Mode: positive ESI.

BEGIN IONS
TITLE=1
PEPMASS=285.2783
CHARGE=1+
55.055 29 C4H7+
57.071 100 C4H9+
67.055 21 C5H7+
69.071 32 C5H9+
71.086 60 C5H11+
81.071 27 C6H9+
83.086 23 C6H11+
85.029 24
85.102 25 C6H13+
89.060 27
95.086 26 C7H11+
103.076 21 C5H11O2+
109.102 13 C8H13+
285.279 70 C18H37O2+ (precursor)
END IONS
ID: The ion is C18H37O2+. Likely class: Fatty Acyls. RT = 1 s

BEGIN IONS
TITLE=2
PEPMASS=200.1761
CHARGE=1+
62.983 20
70.066 2
72.082 77 C4H10N+
84.081 2
85.077 8 C4H9N2+
111.092 4 C6H11N2+
129.103 100 C6H13N2O+
140.995 9
156.150 2
200.176 86 C10H22N3O+ (precursor)
END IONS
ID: The ion is C10H22N3O+. RT = 17 s

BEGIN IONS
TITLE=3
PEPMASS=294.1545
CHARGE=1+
86.097 32 C5H12N+
88.040 16 C3H6NO2+
128.108 9 C7H14NO+
132.102 13 C6H14NO2+
154.943 9
172.953 18
230.139 38 C11H20NO4+
243.005 15
252.919 13
258.134 25 C12H20NO5+
261.015 10
270.892 28
270.999 11
276.144 100 C12H22NO6+
END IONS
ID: Likely formula C12H23NO7 ([M+H]+, ion C12H24NO7+). RT = 28 s

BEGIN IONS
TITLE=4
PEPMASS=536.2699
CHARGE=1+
67.055 16 C5H7+
79.055 14 C6H7+
86.097 22
91.055 26 C7H7+
104.108 40
105.070 19 C8H9+
117.070 38 C9H9+
129.070 17 C10H9+
131.086 100 C10H11+
145.102 40 C11H13+
159.117 72 C12H15+
173.096 27 C12H13O+
184.074 45 C9H12O4+•
219.138 74 C14H19O2+
END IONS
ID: Precursor ion composition C24H42NO12+; no structure assigned. RT = 168 s

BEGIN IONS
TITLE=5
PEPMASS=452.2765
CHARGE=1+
55.055 9 C4H7+
62.061 22 C2H8NO+
67.055 9 C5H7+
69.071 14 C5H9+
81.071 11 C6H9+
83.086 11 C6H11+
95.086 10 C7H11+
98.985 14 H4O4P+
155.011 15 C3H8O5P+
183.006 20 C4H8O6P+
230.085 12
280.264 13 C18H34NO+
311.258 100 C19H35O3+
452.273 10
END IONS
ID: The ion is C21H43NO7P+. Likely class: Glycerophospholipids. RT = 171 s

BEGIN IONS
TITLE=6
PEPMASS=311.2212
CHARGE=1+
55.055 11 C4H7+
57.071 8 C4H9+
67.055 7 C5H7+
69.071 7 C5H9+
71.086 9 C5H11+
79.055 5 C6H7+
81.071 8 C6H9+
83.086 8 C6H11+
93.071 5 C7H9+
95.086 5 C7H11+
97.102 7 C7H13+
107.086 6 C8H11+
275.201 7 C18H27O2+
293.211 100 C18H29O3+
END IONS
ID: The ion is C18H31O4+. RT = 176 s

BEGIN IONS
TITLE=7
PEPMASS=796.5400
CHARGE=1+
57.071 61 C4H9+
87.045 32 C4H7O2+
89.060 100 C4H9O2+
91.055 9 C7H7+
121.065 24 C8H9O+
131.071 11 C6H11O3+
133.086 65 C6H13O3+
147.081 16 C10H11O+
175.097 9 C8H15O4+
177.113 27 C8H17O4+
184.074 21 C9H12O4+•
233.190 21 C16H25O+
277.217 27 C18H29O2+
796.544 8 C40H78NO14+ (precursor)
END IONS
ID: Likely formula C40H74O14 ([M+NH4]+, ion C40H78NO14+). Likely class: Benzene and substituted derivatives. RT = 178 s.
Structure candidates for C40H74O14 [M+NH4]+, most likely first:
- Triton X-100.13, CC(C)(C)CC(C)(C)c1ccc(OCCOCCOCCOCCOCCOCCOCCOCCOCCOCCOCCOCCOCCO)cc1 0.48
- CCCCCCCCc1ccc(OCCOCCOCCOCCOCCOCCOCCOCCOCCOCCOCCOCCOCCO)cc1 0.15
- not listed 0.37

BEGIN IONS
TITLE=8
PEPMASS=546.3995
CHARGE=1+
57.071 28 C4H9+
71.086 52 C5H11+
85.102 24 C6H13+
86.097 27
89.060 88
104.108 100
121.065 32 C8H9O+
133.086 58
165.091 18 C10H13O2+
177.113 20
291.232 25 C19H31O2+
403.233 34
487.280 44
529.374 39 C29H53O8+
END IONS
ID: The ion is C29H56NO8+. RT = 185 s

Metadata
Organism: Mus musculus
Instrument: Q Exactive Plus
This injection: health: influenza; treatment: influenza A virus infection; material: lung tissue; latitude and longitude as deposited: 35.19 N, 97.44 W; extract: methanol-water then dichloromethane-methanol; method: C8 reverse phase, positive polarity, ddMS2, Q Exactive Plus
Data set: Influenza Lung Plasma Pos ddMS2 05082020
